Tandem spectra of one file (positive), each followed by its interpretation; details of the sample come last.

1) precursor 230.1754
Major, >50%: m/z 135.1173 [C10H15+ (C2H9NO3 lost)]
Moderate, 15-50%: m/z 195.1387 [C12H19O2+ (H2O + NH3 lost)] 125.0603 [C7H9O2+ (C5H15NO lost)] 177.1280 [C12H17O+ (2 H2O + NH3 lost)] 93.0706 [C7H9+ (C5H15NO3 lost)] 139.0757
Minor, <15%: m/z 184.0975 79.0550 [C6H7+ (C6H17NO3 lost)] 133.1016 [C10H13+ (C2H11NO3 lost)] 95.0863 [C7H11+ (C5H13NO3 lost)] 97.0656 [C6H9O+ (C6H15NO2 lost)] 149.1329 [C11H17+ (CH7NO3 lost)] 138.0916 107.0862 [C8H11+ (C4H13NO3 lost)]
Best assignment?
Ion C12H24NO3+, likely [M+NH4]+ of C12H20O3; structure open. Estimated probability 0.98. Eluted at 12.5 min.
Chance of each structure for C12H20O3 [M+NH4]+: 0.33 Dihydrojasmonic Acid, CCCCCC1C(=O)CCC1CC(=O)O; 0.67 other

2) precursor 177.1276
Major, >50%: m/z 177.1278 [C12H17O+ precursor] 133.1016 [C10H13+ (C2H4O lost)] 135.1172 [C10H15+ (C2H2O lost)]
Moderate, 15-50%: m/z 93.0706 [C7H9+ (C5H8O lost)] 149.1329 [C11H17+ (CO lost)] 107.0861 [C8H11+ (C4H6O lost)] 79.0550 [C6H7+ (C6H10O lost)] 159.1172 [C12H15+ (H2O lost)] 91.0549 [C7H7+ (C5H10O lost)] 81.0707 [C6H9+ (C6H8O lost)] 131.0859 [C10H11+ (C2H6O lost)] 117.0704 [C9H9+ (C3H8O lost)]
Minor, <15%: m/z 121.1017 [C9H13+ (C3H4O lost)] 105.0705 [C8H9+ (C4H8O lost)]
Best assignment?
The ion is C12H17O+. Estimated probability 1.00. Eluted at 12.5 min.

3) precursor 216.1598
Major, >50%: m/z 86.0971 [C5H12N+ (C6H10O3 lost)] 132.1022 [C6H14NO2+ (C5H8O lost)]
Moderate, 15-50%: m/z 57.0708 [C4H9+ (C7H13NO3 lost)] 173.0813 85.0655 [C5H9O+ (C6H13NO2 lost)] 155.0705
Minor, <15%: m/z 111.0446 [C6H7O2+ (C5H15NO lost)] 170.1543 [C10H20NO+ (CH2O2 lost)] 69.0708 [C5H9+ (C6H13NO3 lost)] 163.1485 153.1276 [C10H17O+ (CH5NO2 lost)] 170.0967 97.0654 [C6H9O+ (C5H13NO2 lost)] 95.0862
What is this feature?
Ion C11H22NO3+, likely [M+H]+ of C11H21NO3; structure open. Likely class: Carboxylic acids and derivatives. Estimated probability 0.99. Eluted at 12.5 min.

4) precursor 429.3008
Major, >50%: m/z 153.1278 [C10H17O+] 255.2116 [C19H27+ (C8H14O4 lost)] 171.1383 [C10H19O2+] 95.0862 [C7H11+] 159.1173 [C12H15+] 135.1173 [C10H15+] 393.2808 [C27H37O2+ (2 H2O lost)] 253.1958 [C19H25+ (C8H16O4 lost)] 81.0707 [C6H9+] 173.1330 [C13H17+] 107.0861 [C8H11+] 283.2425 [C21H31+ (C6H10O4 lost)] 161.1329 [C12H17+] 121.1017 [C9H13+]
Annotation?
The ion is C27H41O4+. Likely class: Steroids and steroid derivatives. Estimated probability 0.99. Eluted at 12.5 min.

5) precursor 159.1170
Major, >50%: m/z 159.1172 [C12H15+ precursor] 117.0704 [C9H9+ (C3H6 lost)] 131.0860 [C10H11+ (C2H4 lost)]
Moderate, 15-50%: m/z 95.0862 [C7H11+ (C5H4 lost)] 118.0656
Minor, <15%: m/z 81.0707 [C6H9+ (C6H6 lost)] 113.0602 99.0446 132.0809 71.0500 99.0811 89.0603 67.0551 [C5H7+ (C7H8 lost)] 105.0705 [C8H9+ (C4H6 lost)]
Annotation?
The ion is C12H15+. Estimated probability 0.97. Eluted at 12.5 min.

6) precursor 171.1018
Major, >50%: m/z 111.0810 [C7H11O+ (C2H4O2 lost)] 69.0708 [C5H9+ (C4H6O3 lost)] 125.0966 [C8H13O+ (CH2O2 lost)]
Moderate, 15-50%: m/z 93.0706 [C7H9+ (C2H6O3 lost)] 83.0863 [C6H11+ (C3H4O3 lost)] 107.0861 [C8H11+ (CH2O2 + H2O lost)] 135.1173 153.0915 [C9H13O2+ (H2O lost)] 153.1277 97.0655 [C6H9O+ (C3H6O2 lost)] 95.0862 [C7H11+ (C2H4O3 lost)] 111.0447 [C6H7O2+ (C3H8O lost)] 55.0552 [C4H7+ (C5H8O3 lost)] 109.1018 [C8H13+ (CH2O3 lost)]
Annotation?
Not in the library, but it fragments like 6-[(2Z)-pent-2-en-1-yl]oxan-2-one (CCC=CCC1CCCC(=O)O1) offset by +1.9793 = +O -CH2. (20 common, 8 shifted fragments) That gives C9H14O3 ([M+H]+). The link is tentative. Eluted at 12.6 min.

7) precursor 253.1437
Major, >50%: m/z 123.0445 [C7H7O2+ (C7H14O2 lost)] 235.1334 [C14H19O3+ (H2O lost)] 123.0809 [C8H11O+ (C6H10O3 lost)] 193.1228 [C12H17O2+ (C2H4O2 lost)] 217.1230 [C14H17O2+ (2 H2O lost)]
Moderate, 15-50%: m/z 149.0601 [C9H9O2+ (C5H12O2 lost)] 107.0861 [C8H11+ (C6H10O4 lost)] 195.1022 [C11H15O3+ (C3H6O lost)] 113.0602 [C6H9O2+ (C8H12O2 lost)] 109.1018 [C8H13+ (C6H8O4 lost)] 147.1172 [C11H15+ (C3H6O4 lost)] 175.1123 [C12H15O+ (C2H6O3 lost)] 153.0914 [C9H13O2+ (C5H8O2 lost)] 149.0966 [C10H13O+ (C4H8O3 lost)]
Which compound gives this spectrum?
Ion C14H21O4+, likely [M+H]+ of C14H20O4; structure open. Estimated probability 0.84. Eluted at 12.6 min.

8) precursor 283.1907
Major, >50%: m/z 247.1697 [C16H23O2+ (2 H2O lost)] 149.0965 [C10H13O+ (C6H14O3 lost)] 163.1121 [C11H15O+ (C5H12O3 lost)] 95.0862 [C7H11+ (C9H16O4 lost)] 89.0604 211.1486 [C16H19+ (H8O4 lost)]
Moderate, 15-50%: m/z 229.1591 [C16H21O+ (3 H2O lost)] 81.0707 [C6H9+] 107.0861 [C8H11+ (C8H16O4 lost)] 131.0860 [C10H11+ (C6H16O4 lost)] 145.1015 [C11H13+ (C5H14O4 lost)] 123.0809 [C8H11O+ (C8H16O3 lost)] 119.0859 [C9H11+ (C7H16O4 lost)] 121.1016 [C9H13+ (C7H14O4 lost)]
Identity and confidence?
The ion is C16H27O4+. Estimated probability 1.00. Eluted at 12.6 min.

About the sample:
Organism or sample type: Mus musculus
MS platform: Q-Exactive
Study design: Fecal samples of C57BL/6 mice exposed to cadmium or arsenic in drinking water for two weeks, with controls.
Material: feces
Strain: C57BL/6
Method: nanoLC Q-Exactive positive DDA
Time: 2 weeks exposure
Medium: drinking water
Dataset: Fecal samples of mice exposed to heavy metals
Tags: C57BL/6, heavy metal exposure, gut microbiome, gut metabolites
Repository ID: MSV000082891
